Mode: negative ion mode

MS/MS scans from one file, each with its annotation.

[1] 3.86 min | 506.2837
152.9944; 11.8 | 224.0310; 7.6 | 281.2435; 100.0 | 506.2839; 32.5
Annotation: Ion C24H45NO8P-, likely [M-H]- of C24H46NO8P; structure open. Likely class: Glycerophospholipids. Confidence 0.98.
Candidates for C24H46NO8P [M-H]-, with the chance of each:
  CCCCCCCCC=CCCCCCCCC(=O)OCC(O)COP(=O)(O)OCCNC=O (in silico), p=0.13
  CCCCCCCCC=CCCCCCCCC(=O)OCC(C)OP(=O)(O)OCC(N)C(=O)O, p=0.06
  other, p=0.81

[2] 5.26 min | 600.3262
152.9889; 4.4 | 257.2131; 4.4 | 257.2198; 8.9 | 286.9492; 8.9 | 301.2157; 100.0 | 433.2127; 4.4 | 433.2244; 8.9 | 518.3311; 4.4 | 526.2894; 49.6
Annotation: Ion formula C28H52NNaO9P-; adduct and structure open. Another ion of the same compound would help confirm this. Confidence 0.90.
Assigned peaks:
  526.2894: C25H46NNaO7P- (loss of C3H6O2)
  257.2131: C15H29O3-

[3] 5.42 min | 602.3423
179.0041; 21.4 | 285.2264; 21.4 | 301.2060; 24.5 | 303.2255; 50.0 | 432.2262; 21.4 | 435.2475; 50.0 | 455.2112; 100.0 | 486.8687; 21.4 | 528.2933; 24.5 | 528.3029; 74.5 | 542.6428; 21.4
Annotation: Ion formula C28H54NNaO9P-; adduct and structure open. Another ion of the same compound would help confirm this. Confidence 0.94.
Assigned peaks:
  285.2264: C20H29O-

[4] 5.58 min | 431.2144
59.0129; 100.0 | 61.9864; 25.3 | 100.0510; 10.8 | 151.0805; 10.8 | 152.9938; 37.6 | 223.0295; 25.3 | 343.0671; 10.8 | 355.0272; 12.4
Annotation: Ion formula C19H37NaO7P-; adduct and structure open. Likely class: Glycerophospholipids. Another ion of the same compound would help confirm this. Confidence 0.95.
Assigned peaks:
  152.9938: CH7NaO5P-
  59.0129: C2H3O2-

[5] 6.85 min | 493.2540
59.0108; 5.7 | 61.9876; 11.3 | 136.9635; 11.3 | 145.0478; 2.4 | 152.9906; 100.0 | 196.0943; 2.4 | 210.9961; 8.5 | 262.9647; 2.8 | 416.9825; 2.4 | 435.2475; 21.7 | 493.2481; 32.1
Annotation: Ion formula C23H42O9P-; adduct and structure open. Likely class: Glycerophospholipids. Confidence 1.00.
Assigned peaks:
  136.9635: C2H2O5P-

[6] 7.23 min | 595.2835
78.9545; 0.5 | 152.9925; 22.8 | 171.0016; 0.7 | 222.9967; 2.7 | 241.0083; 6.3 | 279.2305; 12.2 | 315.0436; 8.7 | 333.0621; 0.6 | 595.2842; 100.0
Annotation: Ion formula C27H48O12P-; adduct and structure open. Likely class: Glycerophospholipids. Confidence 1.00.

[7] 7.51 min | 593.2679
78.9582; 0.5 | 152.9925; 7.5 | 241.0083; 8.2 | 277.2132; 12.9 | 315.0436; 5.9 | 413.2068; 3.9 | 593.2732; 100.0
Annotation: Ion formula C27H46O12P-; adduct and structure open. Likely class: Glycerophospholipids. Confidence 1.00.
Assigned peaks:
  593.2732: precursor
  78.9582: O3P-

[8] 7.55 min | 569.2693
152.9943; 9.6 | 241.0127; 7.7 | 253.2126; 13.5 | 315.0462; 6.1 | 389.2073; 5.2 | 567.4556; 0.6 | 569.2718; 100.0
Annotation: Ion formula C25H46O12P-; adduct and structure open. Likely class: Glycerophospholipids. Confidence 1.00.
